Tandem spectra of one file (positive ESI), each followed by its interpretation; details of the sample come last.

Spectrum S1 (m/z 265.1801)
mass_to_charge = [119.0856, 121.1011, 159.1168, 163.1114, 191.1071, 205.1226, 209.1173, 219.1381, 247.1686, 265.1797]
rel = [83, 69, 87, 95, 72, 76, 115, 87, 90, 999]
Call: Best ion formula, uncertain: C16H25O3+. Confidence 0.88. Observed at 543 s.
Assigned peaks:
- 265.1797 C16H25O3+ precursor
- 247.1686 C16H23O2+ loss of H2O
- 219.1381 C14H19O2+ loss of C2H6O
- 209.1173 C12H17O3+ loss of C4H8
- 205.1226 C13H17O2+ loss of C3H8O
- 191.1071 C12H15O2+ loss of C4H10O
- 163.1114 C11H15O+
- 159.1168 C12H15+
- 121.1011 C9H13+
- 119.0856 C9H11+

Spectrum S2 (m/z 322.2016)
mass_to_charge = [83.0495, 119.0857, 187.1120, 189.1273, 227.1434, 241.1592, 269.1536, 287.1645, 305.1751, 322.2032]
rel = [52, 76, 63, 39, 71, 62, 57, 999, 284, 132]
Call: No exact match. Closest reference: Psilostachyin B, C=C1C(=O)OC2C1CCC(C)=C1CCC(=O)OC12C ([M+NH4]+ 280.1543), shifted by +42.0470 (+C3H6). 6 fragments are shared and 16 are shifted. Ion C18H28NO4+, neutral C18H24O4. The scaffold is a hypothesis. Observed at 510 s.
Assigned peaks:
- 322.2032 C18H28NO4+ precursor
- 305.1751 C18H25O4+ loss of NH3
- 287.1645 C18H23O3+ loss of H2O + NH3
- 269.1536 C18H21O2+ loss of 2 H2O + NH3
- 241.1592 C17H21O+ loss of CH7NO3
- 227.1434 C16H19O+ loss of C2H9NO3
- 189.1273 C13H17O+
- 187.1120 C13H15O+
- 119.0857 C9H11+

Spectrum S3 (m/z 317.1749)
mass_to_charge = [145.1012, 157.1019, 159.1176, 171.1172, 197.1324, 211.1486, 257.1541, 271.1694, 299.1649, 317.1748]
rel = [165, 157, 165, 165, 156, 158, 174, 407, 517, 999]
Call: Ion formula C19H25O4+; adduct and structure open. Confidence 1.00. Observed at 502 s.
Assigned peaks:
- 317.1748 C19H25O4+ precursor
- 299.1649 C19H23O3+ loss of H2O
- 271.1694 C18H23O2+ loss of CH2O2
- 257.1541 C17H21O2+ loss of C2H4O2
- 211.1486 C16H19+
- 197.1324 C15H17+
- 171.1172 C13H15+
- 159.1176 C12H15+
- 157.1019 C12H13+
- 145.1012 C11H13+

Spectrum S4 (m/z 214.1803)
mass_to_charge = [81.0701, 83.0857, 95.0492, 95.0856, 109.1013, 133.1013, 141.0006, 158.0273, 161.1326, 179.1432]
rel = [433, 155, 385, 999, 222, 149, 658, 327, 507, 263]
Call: Ion formula C12H24NO2+; adduct and structure open. Confidence 0.91. Observed at 516 s.
Assigned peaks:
- 179.1432 C12H19O+ loss of H2O + NH3
- 161.1326 C12H17+ loss of 2 H2O + NH3
- 133.1013 C10H13+ loss of C2H11NO2
- 109.1013 C8H13+
- 95.0856 C7H11+
- 95.0492 C6H7O+
- 83.0857 C6H11+
- 81.0701 C6H9+

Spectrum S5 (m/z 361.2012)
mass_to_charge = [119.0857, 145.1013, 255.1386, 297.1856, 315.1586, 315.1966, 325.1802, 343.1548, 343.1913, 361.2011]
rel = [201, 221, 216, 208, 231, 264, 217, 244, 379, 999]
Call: Ion formula C21H29O5+; adduct and structure open. Confidence 0.99. Observed at 519 s.
Assigned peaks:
- 361.2011 C21H29O5+ precursor
- 343.1913 C21H27O4+ loss of H2O
- 325.1802 C21H25O3+ loss of 2 H2O
- 315.1966 C20H27O3+ loss of CH2O2
- 315.1586 C19H23O4+ loss of C2H6O
- 297.1856 C20H25O2+ loss of CH2O2 + H2O
- 255.1386 C17H19O2+
- 145.1013 C11H13+
- 119.0857 C9H11+

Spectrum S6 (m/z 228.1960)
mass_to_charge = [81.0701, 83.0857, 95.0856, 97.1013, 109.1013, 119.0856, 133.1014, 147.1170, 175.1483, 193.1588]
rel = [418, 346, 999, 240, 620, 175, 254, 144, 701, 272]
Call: Ion formula C13H26NO2+; adduct and structure open. Class: Fatty Acyls. Confidence 1.00. Observed at 500 s.
Assigned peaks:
- 193.1588 C13H21O+ loss of H2O + NH3
- 175.1483 C13H19+ loss of 2 H2O + NH3
- 147.1170 C11H15+ loss of C2H11NO2
- 133.1014 C10H13+ loss of C3H13NO2
- 119.0856 C9H11+
- 109.1013 C8H13+
- 97.1013 C7H13+
- 95.0856 C7H11+
- 83.0857 C6H11+
- 81.0701 C6H9+

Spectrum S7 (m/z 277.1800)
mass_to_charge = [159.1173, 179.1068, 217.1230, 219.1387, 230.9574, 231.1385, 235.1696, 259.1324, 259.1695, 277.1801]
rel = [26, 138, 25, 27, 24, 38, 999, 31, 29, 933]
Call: Ion formula C17H25O3+; adduct and structure open. Confidence 0.99. Observed at 549 s.
Assigned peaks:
- 277.1801 C17H25O3+ precursor
- 235.1696 C15H23O2+ loss of C2H2O
- 179.1068 C11H15O2+ loss of C6H10O

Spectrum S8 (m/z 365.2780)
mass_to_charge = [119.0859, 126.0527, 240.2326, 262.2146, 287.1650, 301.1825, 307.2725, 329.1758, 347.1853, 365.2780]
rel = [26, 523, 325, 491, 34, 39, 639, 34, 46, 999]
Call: Lauramidopropyl betaine, CCCCCCCCCCCC(=O)NCCC[N+](C)(C)CC(=O)[O-] or a close isomer (C19H38N2O3, [M+Na]+). Class: Carboxylic acids and derivatives. Confidence 0.90. Observed at 513 s.
Assigned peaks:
- 365.2780 C19H38N2NaO3+ precursor
- 307.2725 C17H36N2NaO+ loss of C2H2O2
- 262.2146 C15H29NNaO+
- 240.2326 C15H30NO+
- 126.0527 C4H9NNaO2+
- 119.0859 C9H11+
Chance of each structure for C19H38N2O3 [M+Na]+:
- Lauramidopropyl betaine, CCCCCCCCCCCC(=O)NCCC[N+](C)(C)CC(=O)[O-]: 0.90
- other: 0.10

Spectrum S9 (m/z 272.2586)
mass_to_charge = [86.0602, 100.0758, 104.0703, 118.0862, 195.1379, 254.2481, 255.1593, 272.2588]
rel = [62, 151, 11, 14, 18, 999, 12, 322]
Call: C16H34NO2+; most likely C16H33NO2 as [M+H]+. No structure assigned. Confidence 0.81. Observed at 543 s.
Assigned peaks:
- 272.2588 C16H34NO2+ precursor
- 254.2481 C16H32NO+ loss of H2O
- 100.0758 C5H10NO+
- 86.0602 C4H8NO+
Chance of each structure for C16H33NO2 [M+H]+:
- CCCCCCCCCCCCN1CCOC(O)C1 (in silico): 0.11
- other: 0.89

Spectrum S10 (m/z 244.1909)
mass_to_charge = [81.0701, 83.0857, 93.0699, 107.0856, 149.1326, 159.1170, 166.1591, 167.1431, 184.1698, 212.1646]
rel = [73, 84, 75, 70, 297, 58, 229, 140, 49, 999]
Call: C13H26NO3+; most likely C13H25NO3 as [M+H]+. No structure assigned. Class: Fatty Acyls. Confidence 1.00. Observed at 497 s.
Assigned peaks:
- 212.1646 C12H22NO2+ loss of CH4O
- 184.1698 C11H22NO+ loss of C2H4O2
- 167.1431 C11H19O+ loss of C2H7NO2
- 166.1591 C11H20N+ loss of C2H6O3
- 159.1170 C12H15+ loss of CH11NO3
- 149.1326 C11H17+ loss of C2H9NO3
- 107.0856 C8H11+
- 93.0699 C7H9+
- 83.0857 C6H11+
- 81.0701 C6H9+

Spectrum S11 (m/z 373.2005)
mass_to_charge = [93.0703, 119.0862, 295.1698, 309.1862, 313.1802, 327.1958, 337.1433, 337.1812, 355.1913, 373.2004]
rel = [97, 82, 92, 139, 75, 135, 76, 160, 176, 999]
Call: Ion formula C22H29O5+; adduct and structure open. Confidence 1.00. Observed at 532 s.
Assigned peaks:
- 373.2004 C22H29O5+ precursor
- 355.1913 C22H27O4+ loss of H2O
- 337.1812 C22H25O3+ loss of 2 H2O
- 327.1958 C21H27O3+ loss of CH2O2
- 313.1802 C20H25O3+ loss of C2H4O2
- 295.1698 C20H23O2+ loss of C2H6O3
- 119.0862 C9H11+
- 93.0703 C7H9+

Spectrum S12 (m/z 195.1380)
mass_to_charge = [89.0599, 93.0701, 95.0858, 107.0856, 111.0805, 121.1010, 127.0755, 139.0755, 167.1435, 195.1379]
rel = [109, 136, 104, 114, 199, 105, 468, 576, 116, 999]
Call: Ion formula C12H19O2+; adduct and structure open. Confidence 1.00. Observed at 523 s.
Assigned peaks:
- 195.1379 C12H19O2+ precursor
- 167.1435 C11H19O+ loss of CO
- 139.0755 C8H11O2+ loss of C4H8
- 127.0755 C7H11O2+ loss of C5H8
- 121.1010 C9H13+ loss of C3H6O2
- 111.0805 C7H11O+ loss of C5H8O
- 107.0856 C8H11+ loss of C4H8O2
- 95.0858 C7H11+
- 93.0701 C7H9+

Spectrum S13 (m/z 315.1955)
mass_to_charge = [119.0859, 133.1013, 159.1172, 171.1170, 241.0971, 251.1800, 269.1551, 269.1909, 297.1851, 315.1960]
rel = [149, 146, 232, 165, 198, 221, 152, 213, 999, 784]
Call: Ion formula C20H27O3+; adduct and structure open. Confidence 1.00. Observed at 552 s.
Assigned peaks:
- 315.1960 C20H27O3+ precursor
- 297.1851 C20H25O2+ loss of H2O
- 269.1909 C19H25O+ loss of CH2O2
- 251.1800 C19H23+ loss of CH2O2 + H2O
- 171.1170 C13H15+
- 159.1172 C12H15+
- 133.1013 C10H13+
- 119.0859 C9H11+

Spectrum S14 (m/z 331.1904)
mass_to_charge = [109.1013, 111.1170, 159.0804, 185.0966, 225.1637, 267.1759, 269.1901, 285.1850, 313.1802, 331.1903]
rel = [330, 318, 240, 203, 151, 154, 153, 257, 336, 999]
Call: Ion formula C20H27O4+; adduct and structure open. Confidence 1.00. Observed at 538 s.
Assigned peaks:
- 331.1903 C20H27O4+ precursor
- 313.1802 C20H25O3+ loss of H2O
- 285.1850 C19H25O2+ loss of CH2O2
- 269.1901 C19H25O+ loss of CH2O3
- 225.1637 C17H21+
- 185.0966 C13H13O+
- 159.0804 C11H11O+
- 111.1170 C8H15+
- 109.1013 C8H13+

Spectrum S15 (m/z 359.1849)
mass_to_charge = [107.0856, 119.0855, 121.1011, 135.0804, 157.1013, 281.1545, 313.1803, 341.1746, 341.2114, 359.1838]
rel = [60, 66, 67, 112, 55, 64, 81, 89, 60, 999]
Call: Ion formula C21H27O5+; adduct and structure open. Confidence 1.00. Observed at 527 s.
Assigned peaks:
- 359.1838 C21H27O5+ precursor
- 341.1746 C21H25O4+ loss of H2O
- 313.1803 C20H25O3+ loss of CH2O2
- 281.1545 C19H21O2+ loss of C2H6O3
- 157.1013 C12H13+
- 135.0804 C9H11O+
- 121.1011 C9H13+
- 119.0855 C9H11+
- 107.0856 C8H11+

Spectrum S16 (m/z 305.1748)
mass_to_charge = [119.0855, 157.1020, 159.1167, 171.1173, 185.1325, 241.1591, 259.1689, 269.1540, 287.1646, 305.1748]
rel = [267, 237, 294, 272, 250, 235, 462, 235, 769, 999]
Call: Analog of parthenolide (C=C1C(=O)OC2C1CCC(C)=CCCC1(C)OC21); mass difference +56.0262, +C3H4O. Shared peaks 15, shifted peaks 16. That gives C18H24O4 ([M+H]+). The formula is firmer than the structure. Observed at 508 s.
Assigned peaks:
- 305.1748 C18H25O4+ precursor
- 287.1646 C18H23O3+ loss of H2O
- 269.1540 C18H21O2+ loss of 2 H2O
- 259.1689 C17H23O2+ loss of CH2O2
- 241.1591 C17H21O+ loss of CH2O2 + H2O
- 185.1325 C14H17+
- 171.1173 C13H15+
- 159.1167 C12H15+
- 157.1020 C12H13+
- 119.0855 C9H11+

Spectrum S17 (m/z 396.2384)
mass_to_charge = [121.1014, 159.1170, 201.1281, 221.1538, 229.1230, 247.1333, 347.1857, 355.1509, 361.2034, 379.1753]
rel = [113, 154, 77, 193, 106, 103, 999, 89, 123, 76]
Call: C21H34NO6+; most likely C21H30O6 as [M+NH4]+. No structure assigned. Confidence 0.97. Observed at 518 s.
Assigned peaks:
- 347.1857 C20H27O5+ loss of CH7NO
- 247.1333 C15H19O3+
- 221.1538 C14H21O2+
- 201.1281 C14H17O+
- 159.1170 C12H15+
- 121.1014 C9H13+

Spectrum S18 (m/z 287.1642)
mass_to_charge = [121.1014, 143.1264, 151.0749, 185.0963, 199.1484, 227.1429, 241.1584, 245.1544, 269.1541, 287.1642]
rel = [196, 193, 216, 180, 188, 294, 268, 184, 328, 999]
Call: Ion formula C18H23O3+; adduct and structure open. Confidence 1.00. Observed at 559 s.
Assigned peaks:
- 287.1642 C18H23O3+ precursor
- 269.1541 C18H21O2+ loss of H2O
- 245.1544 C16H21O2+ loss of C2H2O
- 241.1584 C17H21O+ loss of CH2O2
- 227.1429 C16H19O+ loss of C2H4O2
- 199.1484 C15H19+ loss of C3H4O3
- 185.0963 C13H13O+
- 151.0749 C9H11O2+
- 121.1014 C9H13+

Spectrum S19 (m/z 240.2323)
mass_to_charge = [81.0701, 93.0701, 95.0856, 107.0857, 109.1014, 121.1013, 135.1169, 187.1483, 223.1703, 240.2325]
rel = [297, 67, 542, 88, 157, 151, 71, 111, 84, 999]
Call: Ion formula C15H30NO+; adduct and structure open. Confidence 0.99. Observed at 515 s.
Assigned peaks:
- 240.2325 C15H30NO+ precursor
- 121.1013 C9H13+
- 109.1014 C8H13+
- 107.0857 C8H11+
- 95.0856 C7H11+
- 93.0701 C7H9+
- 81.0701 C6H9+

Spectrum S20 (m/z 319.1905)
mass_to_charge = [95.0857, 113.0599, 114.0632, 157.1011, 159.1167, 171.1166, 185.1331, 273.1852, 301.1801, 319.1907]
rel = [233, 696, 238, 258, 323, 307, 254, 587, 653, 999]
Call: Ion formula C19H27O4+; adduct and structure open. Confidence 1.00. Observed at 559 s.
Assigned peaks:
- 319.1907 C19H27O4+ precursor
- 301.1801 C19H25O3+ loss of H2O
- 273.1852 C18H25O2+ loss of CH2O2
- 185.1331 C14H17+
- 171.1166 C13H15+
- 159.1167 C12H15+
- 157.1011 C12H13+
- 113.0599 C6H9O2+
- 95.0857 C7H11+

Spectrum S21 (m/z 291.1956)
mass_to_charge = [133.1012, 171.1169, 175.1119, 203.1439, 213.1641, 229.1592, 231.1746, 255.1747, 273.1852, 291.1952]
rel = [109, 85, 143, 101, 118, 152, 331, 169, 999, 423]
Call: C18H27O3+; most likely C18H26O3 as [M+H]+. No structure assigned. Confidence 0.97. Observed at 547 s.
Assigned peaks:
- 291.1952 C18H27O3+ precursor
- 273.1852 C18H25O2+ loss of H2O
- 255.1747 C18H23O+ loss of 2 H2O
- 231.1746 C16H23O+ loss of C2H4O2
- 229.1592 C16H21O+ loss of C2H6O2
- 213.1641 C16H21+ loss of C2H6O3
- 203.1439 C14H19O+ loss of C4H8O2
- 175.1119 C12H15O+
- 171.1169 C13H15+
- 133.1012 C10H13+

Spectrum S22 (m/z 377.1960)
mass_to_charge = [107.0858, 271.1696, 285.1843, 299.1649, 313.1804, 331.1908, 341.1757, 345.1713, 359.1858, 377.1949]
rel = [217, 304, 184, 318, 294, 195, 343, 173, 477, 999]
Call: C21H29O6+; most likely C21H28O6 as [M+H]+. No structure assigned. Confidence 0.86. Observed at 507 s.
Assigned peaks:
- 377.1949 C21H29O6+ precursor
- 359.1858 C21H27O5+ loss of H2O
- 341.1757 C21H25O4+ loss of 2 H2O
- 331.1908 C20H27O4+ loss of CH2O2
- 313.1804 C20H25O3+ loss of CH2O2 + H2O
- 299.1649 C19H23O3+ loss of C2H6O3
- 285.1843 C19H25O2+ loss of C2H4O4
- 271.1696 C18H23O2+
- 107.0858 C8H11+

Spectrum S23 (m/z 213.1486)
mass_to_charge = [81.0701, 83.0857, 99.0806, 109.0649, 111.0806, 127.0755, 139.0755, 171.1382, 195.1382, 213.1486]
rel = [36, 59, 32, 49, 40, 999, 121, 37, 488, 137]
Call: Ion formula C12H21O3+; adduct and structure open. Confidence 1.00. Observed at 523 s.
Assigned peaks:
- 213.1486 C12H21O3+ precursor
- 195.1382 C12H19O2+ loss of H2O
- 139.0755 C8H11O2+ loss of C4H10O
- 127.0755 C7H11O2+ loss of C5H10O
- 111.0806 C7H11O+
- 109.0649 C7H9O+
- 83.0857 C6H11+

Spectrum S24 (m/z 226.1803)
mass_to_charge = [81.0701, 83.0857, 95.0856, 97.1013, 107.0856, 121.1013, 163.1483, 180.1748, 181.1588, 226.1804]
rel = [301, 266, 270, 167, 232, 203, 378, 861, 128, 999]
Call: Level 3: related to the [M+H-H2O]+ ion of Brassylic acid, O=C(O)CCCCCCCCCCCC(=O)O, with +HN -O (-0.9840 Da). 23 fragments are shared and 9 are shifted. Ion formula C13H24NO2+. Probably O replaced by NH (such as acid to amide); the site is not known. The formula is firmer than the structure. Observed at 552 s.
Assigned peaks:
- 226.1804 C13H24NO2+ precursor
- 181.1588 C12H21O+ loss of CH3NO
- 180.1748 C12H22N+ loss of CH2O2
- 163.1483 C12H19+ loss of CH5NO2
- 121.1013 C9H13+
- 107.0856 C8H11+
- 97.1013 C7H13+
- 95.0856 C7H11+
- 83.0857 C6H11+
- 81.0701 C6H9+

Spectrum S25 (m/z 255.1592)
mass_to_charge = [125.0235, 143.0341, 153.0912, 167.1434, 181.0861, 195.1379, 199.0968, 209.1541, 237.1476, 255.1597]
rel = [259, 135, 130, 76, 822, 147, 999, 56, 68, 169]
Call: Ion formula C14H23O4+; adduct and structure open. Confidence 0.99. Observed at 538 s.
Assigned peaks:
- 255.1597 C14H23O4+ precursor
- 209.1541 C13H21O2+ loss of CH2O2
- 199.0968 C10H15O4+ loss of C4H8
- 195.1379 C12H19O2+ loss of C2H4O2
- 181.0861 C10H13O3+ loss of C4H10O
- 167.1434 C11H19O+ loss of C3H4O3
- 153.0912 C9H13O2+
- 143.0341 C6H7O4+
- 125.0235 C6H5O3+

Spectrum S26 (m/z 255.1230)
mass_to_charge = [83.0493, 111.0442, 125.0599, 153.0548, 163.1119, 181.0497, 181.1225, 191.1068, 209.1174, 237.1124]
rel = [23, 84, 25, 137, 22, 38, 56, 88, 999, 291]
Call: Ion formula C13H19O5+; adduct and structure open. Confidence 1.00. Observed at 555 s.
Assigned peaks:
- 237.1124 C13H17O4+ loss of H2O
- 209.1174 C12H17O3+ loss of CH2O2
- 191.1068 C12H15O2+ loss of CH2O2 + H2O
- 181.1225 C11H17O2+ loss of C2H2O3
- 153.0548 C8H9O3+
- 111.0442 C6H7O2+

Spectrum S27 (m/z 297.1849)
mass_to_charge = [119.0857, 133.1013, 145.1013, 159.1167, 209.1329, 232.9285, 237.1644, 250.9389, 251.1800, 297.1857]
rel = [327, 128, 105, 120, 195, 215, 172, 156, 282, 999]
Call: Ion formula C20H25O2+; adduct and structure open. Confidence 0.98. Observed at 548 s.
Assigned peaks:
- 297.1857 C20H25O2+ precursor
- 251.1800 C19H23+ loss of CH2O2
- 237.1644 C18H21+ loss of C2H4O2
- 209.1329 C16H17+ loss of C4H8O2
- 159.1167 C12H15+
- 145.1013 C11H13+
- 133.1013 C10H13+
- 119.0857 C9H11+

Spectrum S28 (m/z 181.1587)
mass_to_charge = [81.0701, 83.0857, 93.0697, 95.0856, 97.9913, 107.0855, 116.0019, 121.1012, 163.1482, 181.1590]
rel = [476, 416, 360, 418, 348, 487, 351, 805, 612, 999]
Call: Ion formula C12H21O+; adduct and structure open. Confidence 1.00. Observed at 550 s.
Assigned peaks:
- 181.1590 C12H21O+ precursor
- 163.1482 C12H19+ loss of H2O
- 121.1012 C9H13+ loss of C3H8O
- 107.0855 C8H11+ loss of C4H10O
- 95.0856 C7H11+ loss of C5H10O
- 93.0697 C7H9+ loss of C5H12O
- 83.0857 C6H11+ loss of C6H10O
- 81.0701 C6H9+

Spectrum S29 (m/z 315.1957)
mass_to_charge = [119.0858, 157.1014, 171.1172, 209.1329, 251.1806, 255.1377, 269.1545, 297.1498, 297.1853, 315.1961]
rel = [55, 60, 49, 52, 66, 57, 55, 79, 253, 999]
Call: Ion formula C20H27O3+; adduct and structure open. Confidence 1.00. Observed at 529 s.
Assigned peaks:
- 315.1961 C20H27O3+ precursor
- 297.1853 C20H25O2+ loss of H2O
- 269.1545 C18H21O2+ loss of C2H6O
- 255.1377 C17H19O2+ loss of C3H8O
- 209.1329 C16H17+
- 171.1172 C13H15+
- 157.1014 C12H13+
- 119.0858 C9H11+

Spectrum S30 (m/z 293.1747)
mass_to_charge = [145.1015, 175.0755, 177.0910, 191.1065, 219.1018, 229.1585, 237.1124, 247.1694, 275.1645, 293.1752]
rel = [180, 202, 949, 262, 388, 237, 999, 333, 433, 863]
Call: Ion formula C17H25O4+; adduct and structure open. Confidence 1.00. Observed at 539 s.
Assigned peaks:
- 293.1752 C17H25O4+ precursor
- 275.1645 C17H23O3+ loss of H2O
- 247.1694 C16H23O2+ loss of CH2O2
- 237.1124 C13H17O4+ loss of C4H8
- 229.1585 C16H21O+ loss of CH2O2 + H2O
- 219.1018 C13H15O3+ loss of C4H10O
- 191.1065 C12H15O2+
- 177.0910 C11H13O2+
- 175.0755 C11H11O2+
- 145.1015 C11H13+

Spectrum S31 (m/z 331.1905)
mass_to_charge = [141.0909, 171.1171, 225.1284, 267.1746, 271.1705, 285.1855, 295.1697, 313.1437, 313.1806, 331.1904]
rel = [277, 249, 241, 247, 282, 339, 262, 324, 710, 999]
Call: Ion formula C20H27O4+; adduct and structure open. Confidence 1.00. Observed at 501 s.
Assigned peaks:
- 331.1904 C20H27O4+ precursor
- 313.1806 C20H25O3+ loss of H2O
- 295.1697 C20H23O2+ loss of 2 H2O
- 285.1855 C19H25O2+ loss of CH2O2
- 267.1746 C19H23O+ loss of CH2O2 + H2O
- 225.1284 C16H17O+
- 171.1171 C13H15+
- 141.0909 C8H13O2+

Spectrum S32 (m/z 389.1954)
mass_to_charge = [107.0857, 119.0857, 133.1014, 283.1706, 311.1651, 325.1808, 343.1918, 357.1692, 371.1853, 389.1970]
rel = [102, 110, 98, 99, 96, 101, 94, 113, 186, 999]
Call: Ion formula C22H29O6+; adduct and structure open. Confidence 1.00. Observed at 531 s.
Assigned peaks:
- 389.1970 C22H29O6+ precursor
- 371.1853 C22H27O5+ loss of H2O
- 357.1692 C21H25O5+ loss of CH4O
- 343.1918 C21H27O4+ loss of CH2O2
- 325.1808 C21H25O3+ loss of CH2O2 + H2O
- 311.1651 C20H23O3+ loss of C2H6O3
- 133.1014 C10H13+
- 119.0857 C9H11+
- 107.0857 C8H11+

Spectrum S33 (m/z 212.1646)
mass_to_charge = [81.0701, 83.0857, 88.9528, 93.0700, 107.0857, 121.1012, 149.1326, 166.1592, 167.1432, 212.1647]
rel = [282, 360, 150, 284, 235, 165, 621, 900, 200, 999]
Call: Ion formula C12H22NO2+; adduct and structure open. Confidence 1.00. Observed at 498 s.
Assigned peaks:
- 212.1647 C12H22NO2+ precursor
- 167.1432 C11H19O+ loss of CH3NO
- 166.1592 C11H20N+ loss of CH2O2
- 149.1326 C11H17+ loss of CH5NO2
- 121.1012 C9H13+ loss of C3H9NO2
- 107.0857 C8H11+
- 93.0700 C7H9+
- 83.0857 C6H11+
- 81.0701 C6H9+

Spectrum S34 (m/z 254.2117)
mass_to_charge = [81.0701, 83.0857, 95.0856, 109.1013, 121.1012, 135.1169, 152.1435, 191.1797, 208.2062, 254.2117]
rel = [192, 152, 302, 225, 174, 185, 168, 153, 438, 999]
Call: Ion formula C15H28NO2+; adduct and structure open. Confidence 0.99. Observed at 531 s.
Assigned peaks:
- 254.2117 C15H28NO2+ precursor
- 208.2062 C14H26N+ loss of CH2O2
- 191.1797 C14H23+ loss of CH5NO2
- 152.1435 C10H18N+
- 135.1169 C10H15+
- 121.1012 C9H13+
- 109.1013 C8H13+
- 95.0856 C7H11+
- 83.0857 C6H11+
- 81.0701 C6H9+

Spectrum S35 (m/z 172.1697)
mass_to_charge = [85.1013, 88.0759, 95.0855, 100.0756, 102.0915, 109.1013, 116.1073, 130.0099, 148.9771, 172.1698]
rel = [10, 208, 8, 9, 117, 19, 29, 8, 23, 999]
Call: C10H22NO+; most likely C10H21NO as [M+H]+. No structure assigned. Confidence 0.98. Observed at 544 s.
Assigned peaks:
- 172.1698 C10H22NO+ precursor
- 116.1073 C6H14NO+ loss of C4H8
- 109.1013 C8H13+ loss of C2H9NO
- 102.0915 C5H12NO+ loss of C5H10
- 100.0756 C5H10NO+ loss of C5H12
- 88.0759 C4H10NO+ loss of C6H12
- 85.1013 C6H13+ loss of C4H9NO
Chance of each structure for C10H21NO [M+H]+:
- Decanamide, CCCCCCCCCC(N)=O: 0.12
- N,N-Dimethyloctanamide, CCCCCCCC(=O)N(C)C: 0.07
- other: 0.81

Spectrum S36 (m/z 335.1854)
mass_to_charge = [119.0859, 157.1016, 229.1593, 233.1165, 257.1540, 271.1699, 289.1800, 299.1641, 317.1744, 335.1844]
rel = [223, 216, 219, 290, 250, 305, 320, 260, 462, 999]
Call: Ion formula C19H27O5+; adduct and structure open. Confidence 1.00. Observed at 526 s.
Assigned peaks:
- 335.1844 C19H27O5+ precursor
- 317.1744 C19H25O4+ loss of H2O
- 299.1641 C19H23O3+ loss of 2 H2O
- 289.1800 C18H25O3+ loss of CH2O2
- 271.1699 C18H23O2+ loss of CH2O2 + H2O
- 257.1540 C17H21O2+ loss of C2H6O3
- 233.1165 C14H17O3+
- 229.1593 C16H21O+
- 157.1016 C12H13+
- 119.0859 C9H11+

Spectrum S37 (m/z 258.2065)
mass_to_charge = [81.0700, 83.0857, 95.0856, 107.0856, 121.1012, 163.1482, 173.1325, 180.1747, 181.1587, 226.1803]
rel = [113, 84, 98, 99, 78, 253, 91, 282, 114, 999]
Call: C14H28NO3+; most likely C14H27NO3 as [M+H]+. No structure assigned. Class: Fatty Acyls. Confidence 0.99. Observed at 549 s.
Assigned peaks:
- 226.1803 C13H24NO2+ loss of CH4O
- 181.1587 C12H21O+ loss of C2H7NO2
- 180.1747 C12H22N+ loss of C2H6O3
- 173.1325 C13H17+ loss of CH11NO3
- 163.1482 C12H19+ loss of C2H9NO3
- 121.1012 C9H13+
- 107.0856 C8H11+
- 95.0856 C7H11+
- 83.0857 C6H11+
- 81.0700 C6H9+
Chance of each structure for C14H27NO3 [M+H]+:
- COC(=O)CCCCCCCCCCCC(N)=O (in silico): 0.09
- 14-amino-14-oxotetradecanoic acid, NC(=O)CCCCCCCCCCCCC(=O)O (in silico): 0.03
- other: 0.88

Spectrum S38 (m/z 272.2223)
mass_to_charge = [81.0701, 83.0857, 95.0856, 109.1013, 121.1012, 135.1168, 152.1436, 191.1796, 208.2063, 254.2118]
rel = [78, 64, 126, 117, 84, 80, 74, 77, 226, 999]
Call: C15H30NO3+; most likely C15H29NO3 as [M+H]+. No structure assigned. Confidence 0.98. Observed at 531 s.
Assigned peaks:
- 254.2118 C15H28NO2+ loss of H2O
- 208.2063 C14H26N+ loss of CH2O2 + H2O
- 191.1796 C14H23+ loss of CH7NO3
- 152.1436 C10H18N+
- 135.1168 C10H15+
- 121.1012 C9H13+
- 109.1013 C8H13+
- 95.0856 C7H11+
- 83.0857 C6H11+
- 81.0701 C6H9+
Chance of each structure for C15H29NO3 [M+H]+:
- 15-amino-15-oxopentadecanoic acid, NC(=O)CCCCCCCCCCCCCC(=O)O (in silico): 0.16
- other: 0.84

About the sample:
Source given for the study: environmental samples
Instrument: Q Exactive
Method: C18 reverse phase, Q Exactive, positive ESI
Extract: solid phase extraction (PPL), methanol
Material: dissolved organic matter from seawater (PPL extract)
Data set: Lab ETNP 2017 and 2018
Keywords: DOM, marine metabolomes
